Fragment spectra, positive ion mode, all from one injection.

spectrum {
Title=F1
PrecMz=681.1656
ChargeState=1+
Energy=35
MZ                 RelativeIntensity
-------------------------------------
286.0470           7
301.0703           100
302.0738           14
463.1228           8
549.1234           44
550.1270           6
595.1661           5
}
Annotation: Ion C30H33O18+, likely [M+H]+ of C30H32O18; structure open. Estimated probability 0.79. Retention time: 2970 s.
Peak formulas, by exact mass: 301.0703: C16H13O6+ | 463.1228: C22H23O11+ | 549.1234: C25H25O14+ | 595.1661: C27H31O15+

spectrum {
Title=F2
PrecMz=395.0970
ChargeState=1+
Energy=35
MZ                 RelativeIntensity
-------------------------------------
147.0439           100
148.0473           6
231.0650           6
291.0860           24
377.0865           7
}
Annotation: Ion formula C18H19O10+; adduct and structure open. Likely class: Cinnamic acids and derivatives. Estimated probability 0.99. Retention time: 3422 s.
Peak formulas, by exact mass: 147.0439: C9H7O2+ | 231.0650: C13H11O4+ | 291.0860: C15H15O6+ | 377.0865: C18H17O9+

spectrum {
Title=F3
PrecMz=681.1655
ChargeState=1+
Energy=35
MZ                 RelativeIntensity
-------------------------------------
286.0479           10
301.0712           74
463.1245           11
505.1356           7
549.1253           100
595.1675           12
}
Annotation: Ion C30H33O18+, likely [M+H]+ of C30H32O18; structure open. Estimated probability 0.78. Retention time: 3110 s.
Peak formulas, by exact mass: 286.0479: C15H10O6+• | 301.0712: C16H13O6+ | 463.1245: C22H23O11+ | 505.1356: C24H25O12+ | 549.1253: C25H25O14+ | 595.1675: C27H31O15+

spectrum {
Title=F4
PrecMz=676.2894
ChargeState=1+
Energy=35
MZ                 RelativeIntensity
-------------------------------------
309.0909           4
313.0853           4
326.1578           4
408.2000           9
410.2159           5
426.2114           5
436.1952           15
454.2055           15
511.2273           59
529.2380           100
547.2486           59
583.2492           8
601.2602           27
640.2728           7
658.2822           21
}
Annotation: Precursor ion composition C36H45F3NO6S+; no structure assigned. Retention time: 3545 s.
Peak formulas, by exact mass: 547.2486: C31H38F3O3S+ | 583.2492: C34H38F3O3S+ | 601.2602: C34H40F3O4S+ | 640.2728: C36H41F3NO4S+ | 658.2822: C36H43F3NO5S+

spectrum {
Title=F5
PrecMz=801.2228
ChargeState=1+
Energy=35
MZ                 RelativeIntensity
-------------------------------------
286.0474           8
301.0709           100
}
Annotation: Ion C38H41O19+, likely [M]+ of C38H41O19; structure open. Likely class: Flavonoids. Estimated probability 0.93. Retention time: 3565 s.
Peak formulas, by exact mass: 301.0709: C16H13O6+
Ranked candidates for C38H41O19 [M]+: COc1cc(C=CC(=O)OCC2OC(Oc3cc4c(OC5OC(CO)C(O)C(O)C5O)cc(O)cc4[o+]c3-c3ccc(O)c(OC)c3)C(O)C(O)C2O)ccc1O (in silico) (0.08) | COc1cc(C=CC(=O)OCC2OC(OCC3OC(Oc4cc5c(O)cc(O)cc5[o+]c4-c4ccc(O)c(OC)c4)C(O)C(O)C3O)C(O)C(O)C2O)ccc1O (in silico) (0.03) | not listed (0.89)

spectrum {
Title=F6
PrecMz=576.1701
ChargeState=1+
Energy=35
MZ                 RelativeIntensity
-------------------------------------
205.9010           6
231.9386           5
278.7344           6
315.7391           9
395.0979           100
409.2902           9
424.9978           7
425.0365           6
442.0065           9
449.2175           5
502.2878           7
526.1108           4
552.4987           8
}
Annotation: No annotation. Retention time: 3549 s.

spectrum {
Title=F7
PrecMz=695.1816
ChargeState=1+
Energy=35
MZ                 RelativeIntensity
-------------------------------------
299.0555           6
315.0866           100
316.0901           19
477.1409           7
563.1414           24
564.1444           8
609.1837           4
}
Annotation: Ion formula C31H35O18+; adduct and structure open. Estimated probability 0.99. Retention time: 3158 s.
Peak formulas, by exact mass: 299.0555: C16H11O6+ | 315.0866: C17H15O6+ | 477.1409: C23H25O11+ | 563.1414: C26H27O14+ | 609.1837: C28H33O15+

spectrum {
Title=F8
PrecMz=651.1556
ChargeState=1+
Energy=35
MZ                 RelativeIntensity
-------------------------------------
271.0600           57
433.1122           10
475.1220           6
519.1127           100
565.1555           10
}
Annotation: Ion C29H31O17+, likely [M+H]+ of C29H30O17; structure open. Estimated probability 0.74. Retention time: 3085 s.
Peak formulas, by exact mass: 271.0600: C15H11O5+ | 433.1122: C21H21O10+ | 475.1220: C23H23O11+ | 519.1127: C24H23O13+ | 565.1555: C26H29O14+

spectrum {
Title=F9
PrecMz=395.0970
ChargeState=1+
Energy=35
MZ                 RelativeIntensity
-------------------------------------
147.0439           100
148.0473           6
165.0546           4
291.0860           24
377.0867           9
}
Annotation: Ion formula C18H19O10+; adduct and structure open. Estimated probability 0.99. Retention time: 3362 s.
Peak formulas, by exact mass: 147.0439: C9H7O2+ | 165.0546: C9H9O3+ | 291.0860: C15H15O6+ | 377.0867: C18H17O9+

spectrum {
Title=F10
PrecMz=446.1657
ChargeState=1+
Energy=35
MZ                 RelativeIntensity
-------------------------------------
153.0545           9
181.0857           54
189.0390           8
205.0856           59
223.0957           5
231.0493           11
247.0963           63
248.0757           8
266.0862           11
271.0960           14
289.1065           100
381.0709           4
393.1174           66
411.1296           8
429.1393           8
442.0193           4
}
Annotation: Ion C19H28NO11+, likely [M+NH4]+ of C19H24O11; structure open. Estimated probability 0.98. Retention time: 2973 s.
Peak formulas, by exact mass: 153.0545: C8H9O3+ | 181.0857: C10H13O3+ | 189.0390: C7H9O6+ | 205.0856: C12H13O3+ | 223.0957: C12H15O4+ | 231.0493: C9H11O7+ | 247.0963: C14H15O4+ | 248.0757: C9H14NO7+ | 266.0862: C9H16NO8+ | 271.0960: C16H15O4+ | 289.1065: C16H17O5+ | 393.1174: C19H21O9+ | 411.1296: C19H23O10+ | 429.1393: C19H25O11+

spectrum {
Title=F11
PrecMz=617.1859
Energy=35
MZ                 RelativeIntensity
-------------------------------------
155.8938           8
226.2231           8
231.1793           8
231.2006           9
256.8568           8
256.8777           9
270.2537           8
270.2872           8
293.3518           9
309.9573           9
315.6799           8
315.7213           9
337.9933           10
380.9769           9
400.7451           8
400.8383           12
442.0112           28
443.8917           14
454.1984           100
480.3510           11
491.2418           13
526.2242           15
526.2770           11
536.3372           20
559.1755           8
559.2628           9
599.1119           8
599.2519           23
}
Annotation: Unassigned. Retention time: 3503 s.

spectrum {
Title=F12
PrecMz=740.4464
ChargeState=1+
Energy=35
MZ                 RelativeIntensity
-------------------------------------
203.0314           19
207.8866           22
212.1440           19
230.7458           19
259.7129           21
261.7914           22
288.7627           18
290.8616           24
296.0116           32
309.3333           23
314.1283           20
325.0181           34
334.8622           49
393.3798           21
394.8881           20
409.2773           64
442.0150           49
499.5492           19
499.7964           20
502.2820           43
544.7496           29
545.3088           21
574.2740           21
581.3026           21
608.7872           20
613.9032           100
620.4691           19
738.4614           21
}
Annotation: Not annotated. Retention time: 3008 s.

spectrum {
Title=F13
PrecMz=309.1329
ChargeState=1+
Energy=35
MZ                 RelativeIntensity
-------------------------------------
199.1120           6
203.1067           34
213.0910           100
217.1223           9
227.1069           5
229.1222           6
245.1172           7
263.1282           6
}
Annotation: Ion C16H21O6+, likely [M+H]+ of C16H20O6; structure open. Estimated probability 0.88. Retention time: 3609 s.
Peak formulas, by exact mass: 199.1120: C14H15O+ | 203.1067: C13H15O2+ | 213.0910: C14H13O2+ | 217.1223: C14H17O2+ | 227.1069: C15H15O2+ | 229.1222: C15H17O2+ | 245.1172: C15H17O3+ | 263.1282: C15H19O4+

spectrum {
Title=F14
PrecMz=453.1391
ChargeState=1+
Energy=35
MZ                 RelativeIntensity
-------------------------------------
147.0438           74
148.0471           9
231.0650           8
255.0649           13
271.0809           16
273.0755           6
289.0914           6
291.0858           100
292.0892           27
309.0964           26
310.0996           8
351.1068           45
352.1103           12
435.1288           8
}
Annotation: Ion formula C21H25O11+; adduct and structure open. Estimated probability 0.99. Retention time: 3408 s.
Peak formulas, by exact mass: 147.0438: C9H7O2+ | 231.0650: C13H11O4+ | 255.0649: C15H11O4+ | 271.0809: C12H15O7+ | 273.0755: C15H13O5+ | 289.0914: C12H17O8+ | 291.0858: C15H15O6+ | 309.0964: C15H17O7+ | 351.1068: C17H19O8+ | 435.1288: C21H23O10+

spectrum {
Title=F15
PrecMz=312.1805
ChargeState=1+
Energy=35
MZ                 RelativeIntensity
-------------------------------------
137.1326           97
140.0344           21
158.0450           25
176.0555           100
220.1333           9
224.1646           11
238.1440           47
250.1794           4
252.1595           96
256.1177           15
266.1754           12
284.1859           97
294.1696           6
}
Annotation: Ion C16H26NO5+, likely [M+H]+ of C16H25NO5; structure open. Estimated probability 0.91. Retention time: 3247 s.
Peak formulas, by exact mass: 137.1326: C10H17+ | 140.0344: C6H6NO3+ | 158.0450: C6H8NO4+ | 176.0555: C6H10NO5+ | 220.1333: C13H18NO2+ | 224.1646: C13H22NO2+ | 238.1440: C13H20NO3+ | 250.1794: C15H24NO2+ | 252.1595: C14H22NO3+ | 256.1177: C12H18NO5+ | 266.1754: C15H24NO3+ | 284.1859: C15H26NO4+ | 294.1696: C16H24NO4+

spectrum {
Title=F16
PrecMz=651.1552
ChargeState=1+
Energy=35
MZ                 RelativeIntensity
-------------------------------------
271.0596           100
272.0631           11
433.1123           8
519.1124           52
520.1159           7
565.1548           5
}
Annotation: Ion C29H31O17+, likely [M+H]+ of C29H30O17; structure open. Estimated probability 0.73. Retention time: 3052 s.
Peak formulas, by exact mass: 271.0596: C15H11O5+ | 433.1123: C21H21O10+ | 519.1124: C24H23O13+ | 565.1548: C26H29O14+

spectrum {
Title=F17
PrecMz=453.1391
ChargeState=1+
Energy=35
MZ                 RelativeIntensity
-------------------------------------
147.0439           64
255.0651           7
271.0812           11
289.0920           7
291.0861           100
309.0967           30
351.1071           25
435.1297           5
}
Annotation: Ion formula C21H25O11+; adduct and structure open. Estimated probability 0.99. Retention time: 3347 s.
Peak formulas, by exact mass: 147.0439: C9H7O2+ | 255.0651: C15H11O4+ | 271.0812: C12H15O7+ | 289.0920: C12H17O8+ | 291.0861: C15H15O6+ | 309.0967: C15H17O7+ | 351.1071: C17H19O8+ | 435.1297: C21H23O10+

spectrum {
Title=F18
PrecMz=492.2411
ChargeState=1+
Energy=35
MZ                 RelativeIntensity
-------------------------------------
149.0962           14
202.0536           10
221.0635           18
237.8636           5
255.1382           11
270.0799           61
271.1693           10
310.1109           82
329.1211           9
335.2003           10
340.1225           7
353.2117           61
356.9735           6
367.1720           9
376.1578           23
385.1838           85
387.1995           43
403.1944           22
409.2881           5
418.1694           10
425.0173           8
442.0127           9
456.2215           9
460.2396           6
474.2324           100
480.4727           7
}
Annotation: The ion is best explained as C26H38NO6S+. Retention time: 3524 s.
Peak formulas, by exact mass: 149.0962: C10H13O+ | 202.0536: C8H12NO3S+ | 221.0635: C12H13O2S+ | 255.1382: C17H19O2+ | 270.0799: C12H16NO4S+ | 271.1693: C18H23O2+ | 310.1109: C15H20NO4S+ | 329.1211: C19H21O3S+ | 335.2003: C23H27O2+ | 340.1225: C16H22NO5S+ | 353.2117: C23H29O3+ | 367.1720: C23H27O2S+ | 376.1578: C20H26NO4S+ | 385.1838: C23H29O3S+ | 387.1995: C23H31O3S+ | 403.1944: C23H31O4S+ | 418.1694: C22H28NO5S+ | 456.2215: C26H34NO4S+ | 474.2324: C26H36NO5S+

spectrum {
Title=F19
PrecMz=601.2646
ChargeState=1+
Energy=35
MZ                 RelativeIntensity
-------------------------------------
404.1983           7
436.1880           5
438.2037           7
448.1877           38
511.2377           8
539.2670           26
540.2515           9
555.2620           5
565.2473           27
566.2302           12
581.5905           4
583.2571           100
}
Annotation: Ion C33H37N4O7+, likely [M+H]+ of C33H36N4O7; structure open. Likely class: Tetrapyrroles and derivatives. Estimated probability 0.95. Retention time: 3496 s.
Peak formulas, by exact mass: 436.1880: C24H26N3O5+ | 448.1877: C25H26N3O5+ | 539.2670: C32H35N4O4+ | 540.2515: C32H34N3O5+ | 555.2620: C32H35N4O5+ | 565.2473: C33H33N4O5+ | 566.2302: C33H32N3O6+ | 583.2571: C33H35N4O6+

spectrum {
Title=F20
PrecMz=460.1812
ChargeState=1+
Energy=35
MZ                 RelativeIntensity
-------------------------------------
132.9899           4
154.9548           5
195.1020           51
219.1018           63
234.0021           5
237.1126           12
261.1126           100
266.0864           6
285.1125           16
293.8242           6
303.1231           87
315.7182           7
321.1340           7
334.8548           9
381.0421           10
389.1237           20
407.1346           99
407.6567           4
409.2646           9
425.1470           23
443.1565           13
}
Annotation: Best ion formula, uncertain: C20H30NO11+. Estimated probability 0.88. Retention time: 3117 s.
Peak formulas, by exact mass: 195.1020: C11H15O3+ | 219.1018: C13H15O3+ | 237.1126: C13H17O4+ | 261.1126: C15H17O4+ | 266.0864: C9H16NO8+ | 285.1125: C17H17O4+ | 303.1231: C17H19O5+ | 321.1340: C17H21O6+ | 389.1237: C20H21O8+ | 407.1346: C20H23O9+ | 443.1565: C20H27O11+
Ranked candidates for C20H26O11 [M+NH4]+: Pasakbumin D, CC1=CC(=O)C(O)C2(C)C1CC1OC(=O)C(O)C3(O)C(O)(CO)C(O)C4(O)OCC13C42 (0.13) | not listed (0.87)

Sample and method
Listed for the study as a whole: Petroselinum crispum, blank sample
Instrument: LTQ-FT (Thermo Fisher Scientific)
Sample metadata: cultivar: Paramount; organism: Petroselinum crispum; treatment: greenhouse grown; tissue: shoot
Data set: LC-MS analysis of parsley
